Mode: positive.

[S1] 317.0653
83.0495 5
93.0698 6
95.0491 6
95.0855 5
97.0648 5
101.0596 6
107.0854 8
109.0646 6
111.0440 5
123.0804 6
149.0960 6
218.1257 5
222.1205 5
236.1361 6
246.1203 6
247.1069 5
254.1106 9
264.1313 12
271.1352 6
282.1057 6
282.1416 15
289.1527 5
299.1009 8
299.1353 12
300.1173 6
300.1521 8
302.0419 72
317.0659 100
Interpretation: Ion formula C16H13O7+; adduct and structure open. Eluted at 294 s.
Peak assignments: 83.0495 = C5H7O+; 95.0491 = C6H7O+; 111.0440 = C6H7O2+; 302.0419 = C15H10O7+•; 317.0659 = precursor

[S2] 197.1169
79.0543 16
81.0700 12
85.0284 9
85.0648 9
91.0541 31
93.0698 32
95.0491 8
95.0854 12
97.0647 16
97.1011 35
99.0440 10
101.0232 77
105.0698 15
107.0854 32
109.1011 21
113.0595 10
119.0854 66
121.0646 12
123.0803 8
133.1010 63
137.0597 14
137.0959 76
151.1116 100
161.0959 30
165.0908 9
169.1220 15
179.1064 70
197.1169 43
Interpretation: Ion formula C11H17O3+; adduct and structure open. Possibly formed in the source. Eluted at 294 s.
Peak assignments: 79.0543 = C6H7+ loss of C5H10O3; 81.0700 = C6H9+ loss of C5H8O3; 85.0284 = C4H5O2+ loss of C7H12O; 85.0648 = C5H9O+ loss of C6H8O2; 91.0541 = C7H7+ loss of C4H10O3; 93.0698 = C7H9+ loss of C4H8O3; 95.0491 = C6H7O+ loss of C5H10O2; 95.0854 = C7H11+ loss of C4H6O3; 97.0647 = C6H9O+ loss of C5H8O2; 97.1011 = C7H13+ loss of C4H4O3; 99.0440 = C5H7O2+ loss of C6H10O; 101.0232 = C4H5O3+ loss of C7H12; 105.0698 = C8H9+ loss of C3H8O3; 107.0854 = C8H11+ loss of C3H6O3; 109.1011 = C8H13+ loss of C3H4O3; 113.0595 = C6H9O2+ loss of C5H8O; 119.0854 = C9H11+ loss of C2H6O3; 121.0646 = C8H9O+ loss of C3H8O2; 133.1010 = C10H13+ loss of CH2O2 + H2O; 137.0597 = C8H9O2+ loss of C3H8O; 137.0959 = C9H13O+ loss of C2H4O2; 151.1116 = C10H15O+ loss of CH2O2; 161.0959 = C11H13O+ loss of 2 H2O; 165.0908 = C10H13O2+ loss of CH4O; 169.1220 = C10H17O2+ loss of CO; 179.1064 = C11H15O2+ loss of H2O; 197.1169 = precursor

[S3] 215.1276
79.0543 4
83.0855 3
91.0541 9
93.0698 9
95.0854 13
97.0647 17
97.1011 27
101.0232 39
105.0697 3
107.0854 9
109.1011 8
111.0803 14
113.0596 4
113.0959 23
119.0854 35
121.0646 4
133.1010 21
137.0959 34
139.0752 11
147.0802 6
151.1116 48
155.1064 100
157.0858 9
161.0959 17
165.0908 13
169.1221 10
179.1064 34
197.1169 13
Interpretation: Ion formula C11H19O4+; adduct and structure open. Eluted at 294 s.
Peak assignments: 91.0541 = C7H7+ loss of C4H12O4; 93.0698 = C7H9+ loss of C4H10O4; 95.0854 = C7H11+ loss of C4H8O4; 97.0647 = C6H9O+ loss of C5H10O3; 97.1011 = C7H13+ loss of C4H6O4; 101.0232 = C4H5O3+ loss of C7H14O; 107.0854 = C8H11+ loss of C3H8O4; 109.1011 = C8H13+ loss of C3H6O4; 111.0803 = C7H11O+ loss of C4H8O3; 113.0959 = C7H13O+ loss of C4H6O3; 119.0854 = C9H11+ loss of C2H8O4; 133.1010 = C10H13+ loss of CH6O4; 137.0959 = C9H13O+ loss of C2H6O3; 139.0752 = C8H11O2+ loss of C3H8O2; 147.0802 = C10H11O+ loss of CH8O3; 151.1116 = C10H15O+ loss of CH2O2 + H2O; 155.1064 = C9H15O2+ loss of C2H4O2; 157.0858 = C8H13O3+ loss of C3H6O; 161.0959 = C11H13O+ loss of 3 H2O; 165.0908 = C10H13O2+ loss of CH6O2; 169.1221 = C10H17O2+ loss of CH2O2; 179.1064 = C11H15O2+ loss of 2 H2O; 197.1169 = C11H17O3+ loss of H2O

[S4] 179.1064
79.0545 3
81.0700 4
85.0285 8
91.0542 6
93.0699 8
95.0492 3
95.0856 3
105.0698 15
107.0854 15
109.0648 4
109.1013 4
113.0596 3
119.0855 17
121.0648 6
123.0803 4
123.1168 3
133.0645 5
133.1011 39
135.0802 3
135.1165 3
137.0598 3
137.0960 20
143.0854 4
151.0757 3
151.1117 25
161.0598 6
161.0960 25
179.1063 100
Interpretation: Ion formula C11H15O2+; adduct and structure open. Possibly formed in the source. Eluted at 295 s.
Peak assignments: 79.0545 = C6H7+ loss of C5H8O2; 81.0700 = C6H9+ loss of C5H6O2; 85.0285 = C4H5O2+ loss of C7H10; 91.0542 = C7H7+ loss of C4H8O2; 93.0699 = C7H9+ loss of C4H6O2; 95.0492 = C6H7O+ loss of C5H8O; 95.0856 = C7H11+ loss of C4H4O2; 105.0698 = C8H9+ loss of C3H6O2; 107.0854 = C8H11+ loss of C3H4O2; 109.0648 = C7H9O+ loss of C4H6O; 109.1013 = C8H13+ loss of C3H2O2; 113.0596 = C6H9O2+ loss of C5H6; 119.0855 = C9H11+ loss of C2H4O2; 121.0648 = C8H9O+ loss of C3H6O; 123.1168 = C9H15+ loss of C2O2; 133.0645 = C9H9O+ loss of C2H6O; 133.1011 = C10H13+ loss of CH2O2; 135.0802 = C9H11O+ loss of C2H4O; 135.1165 = C10H15+ loss of CO2; 137.0598 = C8H9O2+ loss of C3H6; 137.0960 = C9H13O+ loss of C2H2O; 143.0854 = C11H11+ loss of 2 H2O; 151.0757 = C9H11O2+ loss of C2H4; 151.1117 = C10H15O+ loss of CO; 161.0960 = C11H13O+ loss of H2O; 179.1063 = precursor

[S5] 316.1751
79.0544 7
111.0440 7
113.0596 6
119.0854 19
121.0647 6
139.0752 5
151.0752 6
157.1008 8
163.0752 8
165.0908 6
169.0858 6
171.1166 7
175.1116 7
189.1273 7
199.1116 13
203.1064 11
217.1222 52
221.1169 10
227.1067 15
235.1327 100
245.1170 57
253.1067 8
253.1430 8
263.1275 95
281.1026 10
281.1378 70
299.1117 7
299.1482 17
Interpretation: Likely formula C15H22O6 ([M+NH4]+, ion C15H26NO6+). Eluted at 296 s.
Peak assignments: 79.0544 = C6H7+; 111.0440 = C6H7O2+; 113.0596 = C6H9O2+; 119.0854 = C9H11+ loss of C6H15NO6; 121.0647 = C8H9O+ loss of C7H17NO5; 139.0752 = C8H11O2+ loss of C7H15NO4; 151.0752 = C9H11O2+ loss of C6H15NO4; 157.1008 = C12H13+ loss of C3H13NO6; 163.0752 = C10H11O2+ loss of C5H15NO4; 165.0908 = C10H13O2+ loss of C5H13NO4; 169.0858 = C9H13O3+ loss of C6H13NO3; 171.1166 = C13H15+ loss of C2H11NO6; 175.1116 = C12H15O+ loss of C3H11NO5; 189.1273 = C13H17O+ loss of C2H9NO5; 199.1116 = C14H15O+ loss of CH11NO5; 203.1064 = C13H15O2+ loss of C2H11NO4; 217.1222 = C14H17O2+ loss of CH9NO4; 221.1169 = C13H17O3+ loss of C2H9NO3; 227.1067 = C15H15O2+ loss of H11NO4; 235.1327 = C14H19O3+ loss of CH7NO3; 245.1170 = C15H17O3+ loss of H9NO3; 253.1067 = C13H17O5+ loss of C2H9NO; 253.1430 = C14H21O4+ loss of CH5NO2; 263.1275 = C15H19O4+ loss of 2 H2O + NH3; 281.1378 = C15H21O5+ loss of H2O + NH3; 299.1482 = C15H23O6+ loss of NH3

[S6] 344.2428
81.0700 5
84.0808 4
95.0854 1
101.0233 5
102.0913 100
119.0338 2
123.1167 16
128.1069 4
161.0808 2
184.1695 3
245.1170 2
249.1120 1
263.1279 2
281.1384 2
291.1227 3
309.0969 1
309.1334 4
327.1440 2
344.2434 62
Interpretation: Likely formula C18H33NO5 ([M+H]+, ion C18H34NO5+). Likely class: Fatty Acyls. Eluted at 297 s.
Peak assignments: 81.0700 = C6H9+; 101.0233 = C4H5O3+; 102.0913 = C5H12NO+; 123.1167 = C9H15+; 344.2434 = precursor
Structure candidates for C18H33NO5 [M+H]+, most likely first: CCCOC(=O)CCC(=O)OC1CC(C)(C)N(CCO)C(C)(C)C1 (in silico) 0.07; CC(C)OC(=O)CCC(=O)OC1CC(C)(C)N(CCO)C(C)(C)C1 (in silico) 0.04; not listed 0.89

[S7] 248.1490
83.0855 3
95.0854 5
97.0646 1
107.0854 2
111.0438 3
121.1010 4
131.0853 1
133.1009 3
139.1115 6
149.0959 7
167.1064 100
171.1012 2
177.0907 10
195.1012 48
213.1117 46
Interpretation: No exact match. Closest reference: 4-Oxododecanedioic acid, O=C(O)CCCCCCCC(=O)CCC(=O)O ([M+NH4]+ 262.1649), shifted by -14.0157 (-CH2). Likely C11H18O5, observed as [M+NH4]+. Treat the relationship as a lead only. Eluted at 298 s.
Peak assignments: 83.0855 = C6H11+ loss of C5H11NO5; 95.0854 = C7H11+ loss of C4H11NO5; 97.0646 = C6H9O+ loss of C5H13NO4; 107.0854 = C8H11+ loss of C3H11NO5; 111.0438 = C6H7O2+ loss of C5H15NO3; 131.0853 = C10H11+ loss of CH11NO5; 133.1009 = C10H13+ loss of CH9NO5; 139.1115 = C9H15O+ loss of C2H7NO4; 149.0959 = C10H13O+ loss of CH9NO4; 167.1064 = C10H15O2+ loss of CH7NO3; 177.0907 = C11H13O2+ loss of H9NO3; 195.1012 = C11H15O3+ loss of 2 H2O + NH3; 213.1117 = C11H17O4+ loss of H2O + NH3

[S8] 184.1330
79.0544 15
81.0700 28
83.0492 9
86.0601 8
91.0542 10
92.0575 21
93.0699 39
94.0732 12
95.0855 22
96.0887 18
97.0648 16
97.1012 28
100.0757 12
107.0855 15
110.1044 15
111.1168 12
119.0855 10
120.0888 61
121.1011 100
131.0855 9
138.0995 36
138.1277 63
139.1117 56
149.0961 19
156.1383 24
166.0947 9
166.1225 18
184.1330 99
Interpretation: Ion formula C10H18NO2+; adduct and structure open. Eluted at 298 s.
Peak assignments: 79.0544 = C6H7+ loss of C4H11NO2; 81.0700 = C6H9+ loss of C4H9NO2; 83.0492 = C5H7O+ loss of C5H11NO; 86.0601 = C4H8NO+ loss of C6H10O; 91.0542 = C7H7+ loss of C3H11NO2; 93.0699 = C7H9+ loss of C3H9NO2; 95.0855 = C7H11+ loss of C3H7NO2; 97.0648 = C6H9O+ loss of C4H9NO; 97.1012 = C7H13+ loss of C3H5NO2; 100.0757 = C5H10NO+ loss of C5H8O; 107.0855 = C8H11+ loss of C2H7NO2; 111.1168 = C8H15+ loss of C2H3NO2; 119.0855 = C9H11+ loss of CH7NO2; 131.0855 = C10H11+ loss of 2 H2O + NH3; 138.1277 = C9H16N+ loss of CH2O2; 139.1117 = C9H15O+ loss of CH3NO; 149.0961 = C10H13O+ loss of H2O + NH3; 156.1383 = C9H18NO+ loss of CO; 166.1225 = C10H16NO+ loss of H2O; 184.1330 = precursor
Structure candidates, most likely first: azacycloundecane-2,11-dione, O=C1CCCCCCCCC(=O)N1 as [M+H]+ 0.08; 10-amino-10-oxodecanoic acid, NC(=O)CCCCCCCCC(=O)O as [M+H-H2O]+ 0.05; not listed 0.87

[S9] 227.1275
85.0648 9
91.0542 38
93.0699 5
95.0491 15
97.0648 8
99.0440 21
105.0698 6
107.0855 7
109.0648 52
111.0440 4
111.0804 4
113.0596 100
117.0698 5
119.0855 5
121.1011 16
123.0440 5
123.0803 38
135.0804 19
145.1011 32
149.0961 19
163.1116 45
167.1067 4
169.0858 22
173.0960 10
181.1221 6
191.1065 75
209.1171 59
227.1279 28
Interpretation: Ion formula C12H19O4+; adduct and structure open. Eluted at 299 s.
Peak assignments: 85.0648 = C5H9O+ loss of C7H10O3; 91.0542 = C7H7+ loss of C5H12O4; 93.0699 = C7H9+ loss of C5H10O4; 95.0491 = C6H7O+ loss of C6H12O3; 97.0648 = C6H9O+ loss of C6H10O3; 99.0440 = C5H7O2+ loss of C7H12O2; 105.0698 = C8H9+ loss of C4H10O4; 107.0855 = C8H11+ loss of C4H8O4; 109.0648 = C7H9O+ loss of C5H10O3; 113.0596 = C6H9O2+ loss of C6H10O2; 117.0698 = C9H9+ loss of C3H10O4; 119.0855 = C9H11+ loss of C3H8O4; 123.0440 = C7H7O2+ loss of C5H12O2; 135.0804 = C9H11O+ loss of C3H8O3; 145.1011 = C11H13+ loss of CH6O4; 149.0961 = C10H13O+ loss of C2H6O3; 163.1116 = C11H15O+ loss of CH2O2 + H2O; 169.0858 = C9H13O3+ loss of C3H6O; 173.0960 = C12H13O+ loss of 3 H2O; 181.1221 = C11H17O2+ loss of CH2O2; 191.1065 = C12H15O2+ loss of 2 H2O; 209.1171 = C12H17O3+ loss of H2O; 227.1279 = precursor

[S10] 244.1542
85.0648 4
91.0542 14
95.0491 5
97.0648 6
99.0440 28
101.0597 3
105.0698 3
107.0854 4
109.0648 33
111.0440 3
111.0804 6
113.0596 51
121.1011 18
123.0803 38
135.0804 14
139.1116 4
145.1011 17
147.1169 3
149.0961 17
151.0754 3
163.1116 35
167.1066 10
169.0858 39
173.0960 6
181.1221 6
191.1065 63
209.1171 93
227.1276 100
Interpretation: Ion formula C12H22NO4+; adduct and structure open. Possibly formed in the source. Eluted at 300 s.
Peak assignments: 91.0542 = C7H7+ loss of C5H15NO4; 95.0491 = C6H7O+ loss of C6H15NO3; 97.0648 = C6H9O+ loss of C6H13NO3; 99.0440 = C5H7O2+ loss of C7H15NO2; 107.0854 = C8H11+ loss of C4H11NO4; 109.0648 = C7H9O+ loss of C5H13NO3; 111.0804 = C7H11O+ loss of C5H11NO3; 113.0596 = C6H9O2+ loss of C6H13NO2; 135.0804 = C9H11O+ loss of C3H11NO3; 145.1011 = C11H13+ loss of CH9NO4; 149.0961 = C10H13O+ loss of C2H9NO3; 163.1116 = C11H15O+ loss of CH7NO3; 167.1066 = C10H15O2+ loss of C2H7NO2; 169.0858 = C9H13O3+ loss of C3H9NO; 173.0960 = C12H13O+ loss of H9NO3; 181.1221 = C11H17O2+ loss of CH5NO2; 191.1065 = C12H15O2+ loss of 2 H2O + NH3; 209.1171 = C12H17O3+ loss of H2O + NH3; 227.1276 = C12H19O4+ loss of NH3

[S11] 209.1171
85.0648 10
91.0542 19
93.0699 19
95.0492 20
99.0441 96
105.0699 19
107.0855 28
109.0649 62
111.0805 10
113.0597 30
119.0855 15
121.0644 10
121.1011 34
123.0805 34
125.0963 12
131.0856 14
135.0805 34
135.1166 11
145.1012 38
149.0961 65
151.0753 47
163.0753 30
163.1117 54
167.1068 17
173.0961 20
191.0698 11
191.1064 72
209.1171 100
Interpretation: Ion formula C12H17O3+; adduct and structure open. Co-elutes with S9, which gives this ion as a fragment: possibly formed in the source. Eluted at 300 s.
Peak assignments: 85.0648 = C5H9O+ loss of C7H8O2; 91.0542 = C7H7+ loss of C5H10O3; 93.0699 = C7H9+ loss of C5H8O3; 95.0492 = C6H7O+ loss of C6H10O2; 99.0441 = C5H7O2+ loss of C7H10O; 105.0699 = C8H9+ loss of C4H8O3; 107.0855 = C8H11+ loss of C4H6O3; 109.0649 = C7H9O+ loss of C5H8O2; 111.0805 = C7H11O+ loss of C5H6O2; 113.0597 = C6H9O2+ loss of C6H8O; 119.0855 = C9H11+ loss of C3H6O3; 121.0644 = C8H9O+ loss of C4H8O2; 125.0963 = C8H13O+ loss of C4H4O2; 131.0856 = C10H11+ loss of C2H6O3; 135.0805 = C9H11O+ loss of C3H6O2; 135.1166 = C10H15+ loss of C2H2O3; 145.1012 = C11H13+ loss of CH2O2 + H2O; 149.0961 = C10H13O+ loss of C2H4O2; 151.0753 = C9H11O2+ loss of C3H6O; 163.0753 = C10H11O2+ loss of C2H6O; 163.1117 = C11H15O+ loss of CH2O2; 167.1068 = C10H15O2+ loss of C2H2O; 173.0961 = C12H13O+ loss of 2 H2O; 191.1064 = C12H15O2+ loss of H2O; 209.1171 = precursor

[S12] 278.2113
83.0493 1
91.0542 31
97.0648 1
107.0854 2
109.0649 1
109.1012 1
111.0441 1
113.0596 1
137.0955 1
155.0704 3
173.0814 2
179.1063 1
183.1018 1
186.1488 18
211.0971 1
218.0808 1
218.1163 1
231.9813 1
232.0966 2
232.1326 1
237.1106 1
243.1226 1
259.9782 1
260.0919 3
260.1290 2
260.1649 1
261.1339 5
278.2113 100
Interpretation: Ion formula C17H28NO2+; adduct and structure open. Eluted at 301 s.
Peak assignments: 91.0542 = C7H7+ loss of C10H21NO2; 107.0854 = C8H11+ loss of C9H17NO2; 186.1488 = C10H20NO2+ loss of C7H8; 278.2113 = precursor
Structure candidates, most likely first: C[N+](C)(CCCCCCCC(=O)O)Cc1ccccc1 as [M]+ (in silico) 0.11; 10-(benzylamino)decanoic acid, O=C(O)CCCCCCCCCNCc1ccccc1 as [M+H]+ 0.05; not listed 0.84

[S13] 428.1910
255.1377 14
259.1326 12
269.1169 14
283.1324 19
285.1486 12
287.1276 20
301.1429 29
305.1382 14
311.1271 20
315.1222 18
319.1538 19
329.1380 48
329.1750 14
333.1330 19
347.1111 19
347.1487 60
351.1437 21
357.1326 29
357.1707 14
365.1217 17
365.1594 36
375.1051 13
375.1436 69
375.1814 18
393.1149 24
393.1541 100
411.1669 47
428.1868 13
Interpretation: Likely formula C20H26O9 ([M+NH4]+, ion C20H30NO9+). Eluted at 302 s.
Peak assignments: 255.1377 = C17H19O2+ loss of C3H11NO7; 259.1326 = C16H19O3+ loss of C4H11NO6; 269.1169 = C17H17O3+ loss of C3H13NO6; 283.1324 = C18H19O3+ loss of C2H11NO6; 285.1486 = C18H21O3+ loss of C2H9NO6; 287.1276 = C17H19O4+ loss of C3H11NO5; 301.1429 = C18H21O4+ loss of C2H9NO5; 305.1382 = C17H21O5+ loss of C3H9NO4; 311.1271 = C19H19O4+ loss of CH11NO5; 315.1222 = C18H19O5+ loss of C2H11NO4; 319.1538 = C18H23O5+ loss of C2H7NO4; 329.1380 = C19H21O5+ loss of CH9NO4; 333.1330 = C18H21O6+ loss of C2H9NO3; 347.1487 = C19H23O6+ loss of CH7NO3; 351.1437 = C18H23O7+ loss of C2H7NO2; 357.1326 = C20H21O6+ loss of H9NO3; 365.1594 = C19H25O7+ loss of CH5NO2; 375.1436 = C20H23O7+ loss of 2 H2O + NH3; 393.1541 = C20H25O8+ loss of H2O + NH3; 428.1868 = precursor

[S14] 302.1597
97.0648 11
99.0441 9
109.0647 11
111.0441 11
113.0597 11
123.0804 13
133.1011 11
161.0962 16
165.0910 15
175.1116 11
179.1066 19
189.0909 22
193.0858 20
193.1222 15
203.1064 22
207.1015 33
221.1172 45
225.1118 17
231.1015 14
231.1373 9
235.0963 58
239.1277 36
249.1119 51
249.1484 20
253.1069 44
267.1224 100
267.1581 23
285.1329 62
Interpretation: Likely formula C14H20O6 ([M+NH4]+, ion C14H24NO6+). Eluted at 305 s.
Peak assignments: 97.0648 = C6H9O+; 99.0441 = C5H7O2+; 109.0647 = C7H9O+ loss of C7H15NO5; 111.0441 = C6H7O2+ loss of C8H17NO4; 113.0597 = C6H9O2+ loss of C8H15NO4; 133.1011 = C10H13+ loss of C4H11NO6; 161.0962 = C11H13O+ loss of C3H11NO5; 165.0910 = C10H13O2+ loss of C4H11NO4; 175.1116 = C12H15O+ loss of C2H9NO5; 179.1066 = C11H15O2+ loss of C3H9NO4; 189.0909 = C12H13O2+ loss of C2H11NO4; 193.0858 = C11H13O3+ loss of C3H11NO3; 193.1222 = C12H17O2+ loss of C2H7NO4; 203.1064 = C13H15O2+ loss of CH9NO4; 207.1015 = C12H15O3+ loss of C2H9NO3; 221.1172 = C13H17O3+ loss of CH7NO3; 225.1118 = C12H17O4+ loss of C2H7NO2; 231.1015 = C14H15O3+ loss of H9NO3; 235.0963 = C13H15O4+ loss of CH9NO2; 239.1277 = C13H19O4+ loss of CH5NO2; 249.1119 = C14H17O4+ loss of 2 H2O + NH3; 253.1069 = C13H17O5+ loss of CH7NO; 267.1224 = C14H19O5+ loss of H2O + NH3; 285.1329 = C14H21O6+ loss of NH3

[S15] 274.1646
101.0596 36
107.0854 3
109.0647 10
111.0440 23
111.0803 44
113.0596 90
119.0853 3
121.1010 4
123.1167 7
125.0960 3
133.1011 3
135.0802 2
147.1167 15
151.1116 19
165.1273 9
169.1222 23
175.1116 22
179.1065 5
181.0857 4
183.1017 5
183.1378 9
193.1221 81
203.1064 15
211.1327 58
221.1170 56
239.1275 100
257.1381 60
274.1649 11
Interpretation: Likely formula C13H20O5 ([M+NH4]+, ion C13H24NO5+). Eluted at 306 s.
Peak assignments: 101.0596 = C5H9O2+ loss of C8H15NO3; 109.0647 = C7H9O+ loss of C6H15NO4; 111.0440 = C6H7O2+ loss of C7H17NO3; 111.0803 = C7H11O+ loss of C6H13NO4; 113.0596 = C6H9O2+ loss of C7H15NO3; 123.1167 = C9H15+ loss of C4H9NO5; 147.1167 = C11H15+ loss of C2H9NO5; 151.1116 = C10H15O+ loss of C3H9NO4; 165.1273 = C11H17O+ loss of C2H7NO4; 169.1222 = C10H17O2+ loss of C3H7NO3; 175.1116 = C12H15O+ loss of CH9NO4; 179.1065 = C11H15O2+ loss of C2H9NO3; 183.1017 = C10H15O3+ loss of C3H9NO2; 183.1378 = C11H19O2+ loss of C2H5NO3; 193.1221 = C12H17O2+ loss of CH7NO3; 203.1064 = C13H15O2+ loss of H9NO3; 211.1327 = C12H19O3+ loss of CH5NO2; 221.1170 = C13H17O3+ loss of 2 H2O + NH3; 239.1275 = C13H19O4+ loss of H2O + NH3; 257.1381 = C13H21O5+ loss of NH3; 274.1649 = precursor
Structure candidates for C13H20O5 [M+NH4]+, most likely first: CC1CC(C)(C2OC(=O)C(C)C(O)C2C)OC1=O 0.37; CC(=O)C1(C)CC2(O)CC(C)(C(C)=O)OC2(C)O1 0.08; not listed 0.55

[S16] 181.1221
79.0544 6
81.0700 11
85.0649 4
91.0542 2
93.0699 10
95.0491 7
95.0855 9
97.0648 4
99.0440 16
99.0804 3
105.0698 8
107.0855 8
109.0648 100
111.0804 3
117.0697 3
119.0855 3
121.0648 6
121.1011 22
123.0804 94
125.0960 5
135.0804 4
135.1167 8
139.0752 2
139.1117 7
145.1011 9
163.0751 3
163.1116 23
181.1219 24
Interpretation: Ion formula C11H17O2+; adduct and structure open. Eluted at 308 s.
Peak assignments: 79.0544 = C6H7+ loss of C5H10O2; 81.0700 = C6H9+ loss of C5H8O2; 85.0649 = C5H9O+ loss of C6H8O; 93.0699 = C7H9+ loss of C4H8O2; 95.0491 = C6H7O+ loss of C5H10O; 95.0855 = C7H11+ loss of C4H6O2; 99.0440 = C5H7O2+ loss of C6H10; 105.0698 = C8H9+ loss of C3H8O2; 107.0855 = C8H11+ loss of C3H6O2; 109.0648 = C7H9O+ loss of C4H8O; 121.0648 = C8H9O+ loss of C3H8O; 125.0960 = C8H13O+ loss of C3H4O; 135.1167 = C10H15+ loss of CH2O2; 139.1117 = C9H15O+ loss of C2H2O; 145.1011 = C11H13+ loss of 2 H2O; 163.1116 = C11H15O+ loss of H2O; 181.1219 = precursor

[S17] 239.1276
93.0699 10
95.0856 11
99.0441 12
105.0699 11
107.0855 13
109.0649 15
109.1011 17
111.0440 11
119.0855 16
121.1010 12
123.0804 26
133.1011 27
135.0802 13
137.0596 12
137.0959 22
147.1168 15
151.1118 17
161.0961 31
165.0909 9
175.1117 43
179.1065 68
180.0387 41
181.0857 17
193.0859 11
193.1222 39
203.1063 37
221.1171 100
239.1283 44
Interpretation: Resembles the [M+H-H2O]+ spectrum of artemisinin (CC1CCC2C(C)C(=O)OC3OC4(C)CCC1C32OO4, m/z 265.1434); the precursor differs by -C2H2. That gives C13H19O4+. The link is tentative. Possibly an in-source product of S15. Eluted at 309 s.
Peak assignments: 93.0699 = C7H9+ loss of C6H10O4; 95.0856 = C7H11+ loss of C6H8O4; 99.0441 = C5H7O2+ loss of C8H12O2; 105.0699 = C8H9+ loss of C5H10O4; 107.0855 = C8H11+ loss of C5H8O4; 109.0649 = C7H9O+ loss of C6H10O3; 119.0855 = C9H11+ loss of C4H8O4; 133.1011 = C10H13+ loss of C3H6O4; 135.0802 = C9H11O+ loss of C4H8O3; 137.0959 = C9H13O+ loss of C4H6O3; 147.1168 = C11H15+ loss of C2H4O4; 151.1118 = C10H15O+ loss of C3H4O3; 161.0961 = C11H13O+ loss of C2H6O3; 165.0909 = C10H13O2+ loss of C3H6O2; 175.1117 = C12H15O+ loss of CH2O2 + H2O; 179.1065 = C11H15O2+ loss of C2H4O2; 181.0857 = C10H13O3+ loss of C3H6O; 193.1222 = C12H17O2+ loss of CH2O2; 203.1063 = C13H15O2+ loss of 2 H2O; 221.1171 = C13H17O3+ loss of H2O; 239.1283 = precursor

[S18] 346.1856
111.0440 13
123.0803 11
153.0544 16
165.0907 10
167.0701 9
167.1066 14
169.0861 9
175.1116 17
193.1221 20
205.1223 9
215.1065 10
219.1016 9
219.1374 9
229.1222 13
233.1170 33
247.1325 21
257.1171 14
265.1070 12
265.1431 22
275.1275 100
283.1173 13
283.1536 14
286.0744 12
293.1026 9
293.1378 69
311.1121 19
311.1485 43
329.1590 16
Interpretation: Likely formula C16H24O7 ([M+NH4]+, ion C16H28NO7+). Eluted at 310 s.
Peak assignments: 111.0440 = C6H7O2+; 153.0544 = C8H9O3+ loss of C8H19NO4; 165.0907 = C10H13O2+ loss of C6H15NO5; 167.0701 = C9H11O3+ loss of C7H17NO4; 167.1066 = C10H15O2+ loss of C6H13NO5; 169.0861 = C9H13O3+ loss of C7H15NO4; 175.1116 = C12H15O+ loss of C4H13NO6; 193.1221 = C12H17O2+ loss of C4H11NO5; 205.1223 = C13H17O2+ loss of C3H11NO5; 215.1065 = C14H15O2+ loss of C2H13NO5; 219.1016 = C13H15O3+ loss of C3H13NO4; 219.1374 = C14H19O2+ loss of C2H9NO5; 229.1222 = C15H17O2+ loss of CH11NO5; 233.1170 = C14H17O3+ loss of C2H11NO4; 247.1325 = C15H19O3+ loss of CH9NO4; 257.1171 = C16H17O3+ loss of H11NO4; 265.1070 = C14H17O5+ loss of C2H11NO2; 265.1431 = C15H21O4+ loss of CH7NO3; 275.1275 = C16H19O4+ loss of H9NO3; 283.1173 = C14H19O6+ loss of C2H9NO; 283.1536 = C15H23O5+ loss of CH5NO2; 293.1378 = C16H21O5+ loss of 2 H2O + NH3; 311.1485 = C16H23O6+ loss of H2O + NH3; 329.1590 = C16H25O7+ loss of NH3

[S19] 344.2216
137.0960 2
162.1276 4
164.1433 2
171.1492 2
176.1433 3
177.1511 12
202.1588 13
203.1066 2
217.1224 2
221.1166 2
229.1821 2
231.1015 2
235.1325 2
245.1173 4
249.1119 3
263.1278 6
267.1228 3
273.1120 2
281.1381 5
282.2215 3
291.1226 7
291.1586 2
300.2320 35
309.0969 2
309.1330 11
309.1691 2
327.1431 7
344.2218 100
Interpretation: Ion formula C21H30NO3+; adduct and structure open. Eluted at 311 s.
Peak assignments: 137.0960 = C9H13O+; 162.1276 = C11H16N+ loss of C10H14O3; 164.1433 = C11H18N+ loss of C10H12O3; 176.1433 = C12H18N+ loss of C9H12O3; 177.1511 = C12H19N+•; 202.1588 = C14H20N+ loss of C7H10O3; 203.1066 = C13H15O2+ loss of C8H15NO; 217.1224 = C14H17O2+ loss of C7H13NO; 221.1166 = C13H17O3+ loss of C8H13N; 231.1015 = C14H15O3+ loss of C7H15N; 235.1325 = C14H19O3+ loss of C7H11N; 245.1173 = C15H17O3+ loss of C6H13N; 282.2215 = C20H28N+ loss of CH2O3; 300.2320 = C20H30NO+ loss of CO2; 344.2218 = precursor

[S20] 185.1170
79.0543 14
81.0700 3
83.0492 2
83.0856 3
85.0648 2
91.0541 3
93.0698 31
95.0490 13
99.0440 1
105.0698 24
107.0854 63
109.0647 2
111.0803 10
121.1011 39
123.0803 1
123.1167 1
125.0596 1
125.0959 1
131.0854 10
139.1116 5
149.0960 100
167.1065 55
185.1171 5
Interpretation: Ion formula C10H17O3+; adduct and structure open. Eluted at 311 s.
Peak assignments: 79.0543 = C6H7+ loss of C4H10O3; 93.0698 = C7H9+ loss of C3H8O3; 95.0490 = C6H7O+ loss of C4H10O2; 105.0698 = C8H9+ loss of C2H8O3; 107.0854 = C8H11+ loss of C2H6O3; 111.0803 = C7H11O+ loss of C3H6O2; 131.0854 = C10H11+ loss of 3 H2O; 139.1116 = C9H15O+ loss of CH2O2; 149.0960 = C10H13O+ loss of 2 H2O; 167.1065 = C10H15O2+ loss of H2O; 185.1171 = precursor

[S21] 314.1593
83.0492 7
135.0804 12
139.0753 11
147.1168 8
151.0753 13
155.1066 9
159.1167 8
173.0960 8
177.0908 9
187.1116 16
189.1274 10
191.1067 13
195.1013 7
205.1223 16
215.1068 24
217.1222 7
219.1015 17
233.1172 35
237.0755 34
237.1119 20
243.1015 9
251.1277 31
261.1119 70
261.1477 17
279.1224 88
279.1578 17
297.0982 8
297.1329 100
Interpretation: Likely formula C15H20O6 ([M+NH4]+, ion C15H24NO6+). Eluted at 312 s.
Peak assignments: 83.0492 = C5H7O+; 135.0804 = C9H11O+ loss of C6H13NO5; 139.0753 = C8H11O2+ loss of C7H13NO4; 147.1168 = C11H15+ loss of C4H9NO6; 151.0753 = C9H11O2+ loss of C6H13NO4; 155.1066 = C9H15O2+ loss of C6H9NO4; 159.1167 = C12H15+ loss of C3H9NO6; 173.0960 = C12H13O+ loss of C3H11NO5; 177.0908 = C11H13O2+ loss of C4H11NO4; 187.1116 = C13H15O+ loss of C2H9NO5; 189.1274 = C13H17O+ loss of C2H7NO5; 191.1067 = C12H15O2+ loss of C3H9NO4; 195.1013 = C11H15O3+ loss of C4H9NO3; 205.1223 = C13H17O2+ loss of C2H7NO4; 215.1068 = C14H15O2+ loss of CH9NO4; 217.1222 = C14H17O2+ loss of CH7NO4; 219.1015 = C13H15O3+ loss of C2H9NO3; 233.1172 = C14H17O3+ loss of CH7NO3; 237.0755 = C12H13O5+ loss of C3H11NO; 237.1119 = C13H17O4+ loss of C2H7NO2; 243.1015 = C15H15O3+ loss of H9NO3; 251.1277 = C14H19O4+ loss of CH5NO2; 261.1119 = C15H17O4+ loss of 2 H2O + NH3; 279.1224 = C15H19O5+ loss of H2O + NH3; 297.1329 = C15H21O6+ loss of NH3

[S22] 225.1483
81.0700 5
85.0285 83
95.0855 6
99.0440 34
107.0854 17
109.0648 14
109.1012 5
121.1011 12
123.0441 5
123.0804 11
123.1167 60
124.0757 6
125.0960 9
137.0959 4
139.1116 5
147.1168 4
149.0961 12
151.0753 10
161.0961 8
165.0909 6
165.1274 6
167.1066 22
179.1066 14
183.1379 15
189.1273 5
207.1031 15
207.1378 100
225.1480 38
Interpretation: Ion formula C13H21O3+; adduct and structure open. Eluted at 312 s.
Peak assignments: 81.0700 = C6H9+ loss of C7H12O3; 85.0285 = C4H5O2+ loss of C9H16O; 95.0855 = C7H11+ loss of C6H10O3; 99.0440 = C5H7O2+ loss of C8H14O; 107.0854 = C8H11+ loss of C5H10O3; 109.0648 = C7H9O+ loss of C6H12O2; 109.1012 = C8H13+ loss of C5H8O3; 123.0441 = C7H7O2+ loss of C6H14O; 123.1167 = C9H15+ loss of C4H6O3; 125.0960 = C8H13O+ loss of C5H8O2; 137.0959 = C9H13O+ loss of C4H8O2; 139.1116 = C9H15O+ loss of C4H6O2; 147.1168 = C11H15+ loss of C2H6O3; 149.0961 = C10H13O+ loss of C3H8O2; 151.0753 = C9H11O2+ loss of C4H10O; 161.0961 = C11H13O+ loss of C2H8O2; 165.0909 = C10H13O2+ loss of C3H8O; 165.1274 = C11H17O+ loss of C2H4O2; 167.1066 = C10H15O2+ loss of C3H6O; 179.1066 = C11H15O2+ loss of C2H6O; 183.1379 = C11H19O2+ loss of C2H2O; 189.1273 = C13H17O+ loss of 2 H2O; 207.1378 = C13H19O2+ loss of H2O; 225.1480 = precursor

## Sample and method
Source given for the study: environmental samples
Instrument: Q Exactive
Material: surface seawater dissolved organic matter
Extract: solid phase extraction (PPL)
Setting: pier surface seawater
Title: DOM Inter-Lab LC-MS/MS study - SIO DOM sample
Keywords: DOM, LC-MS/MS, Inter-Lab comparison
